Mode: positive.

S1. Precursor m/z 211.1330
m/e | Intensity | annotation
81.0341 | 42 | C5H5O+ (C7H14O2 lost)
81.0705 | 26 | C6H9+ (C6H10O3 lost)
83.0497 | 20 | C5H7O+ (C7H12O2 lost)
83.0862 | 32 | C6H11+ (C6H8O3 lost)
95.0496 | 20 | C6H7O+ (C6H12O2 lost)
95.0860 | 21 | C7H11+ (C5H8O3 lost)
105.0339 | 56 | C7H5O+ (C5H14O2 lost)
133.1014 | 16 | C10H13+ (C2H6O3 lost)
149.0598 | 100 | C9H9O2+ (C3H10O lost)
193.1225 | 27 | C12H17O2+ (H2O lost)
C12H19O3+; most likely C12H18O3 as [M+H]+. No structure assigned. Retention 4.1 min.
Chance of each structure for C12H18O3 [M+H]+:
  0.13 2-furan-octanoic acid, O=C(O)CCCCCCCc1ccco1
  0.87 other

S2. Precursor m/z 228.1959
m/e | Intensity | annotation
55.0551 | 18 | C4H7+ (C9H19NO2 lost)
67.0550 | 25 | C5H7+ (C8H19NO2 lost)
69.0706 | 22 | C5H9+ (C8H17NO2 lost)
81.0706 | 39 | C6H9+ (C7H17NO2 lost)
83.0862 | 36 | C6H11+ (C7H15NO2 lost)
95.0860 | 100 | C7H11+ (C6H15NO2 lost)
97.1016 | 32 | C7H13+ (C6H13NO2 lost)
109.1015 | 53 | C8H13+ (C5H13NO2 lost)
133.1013 | 19 | C10H13+ (C3H13NO2 lost)
175.1481 | 49 | C13H19+ (2 H2O + NH3 lost)
Ion formula C13H26NO2+; adduct and structure open. Retention 4.3 min.

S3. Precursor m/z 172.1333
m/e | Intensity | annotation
67.0550 | 54 | C5H7+ (C4H11NO2 lost)
72.0815 | 8 | 
86.0970 | 9 | 
100.1125 | 83 | 
101.1159 | 8 | 
109.1015 | 100 | C8H13+ (CH5NO2 lost)
110.1048 | 10 | 
128.1436 | 18 | 
142.1465 | 24 | 
155.1067 | 15 | C9H15O2+ (NH3 lost)
Ion formula C9H18NO2+; adduct and structure open. Retention 4.6 min.

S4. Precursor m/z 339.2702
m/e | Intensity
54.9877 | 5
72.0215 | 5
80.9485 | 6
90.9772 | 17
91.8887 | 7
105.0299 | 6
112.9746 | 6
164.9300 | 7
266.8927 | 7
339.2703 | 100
Not annotated. Retention 4.7 min.

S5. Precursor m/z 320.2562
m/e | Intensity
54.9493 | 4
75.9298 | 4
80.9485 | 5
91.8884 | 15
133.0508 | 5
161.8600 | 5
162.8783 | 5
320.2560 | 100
Unknown. Retention 5.0 min.

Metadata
Sample origin: Homo sapiens
MS platform: Q Exactive
Study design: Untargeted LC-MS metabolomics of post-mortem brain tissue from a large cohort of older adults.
Run details: material: brain tissue
Dataset: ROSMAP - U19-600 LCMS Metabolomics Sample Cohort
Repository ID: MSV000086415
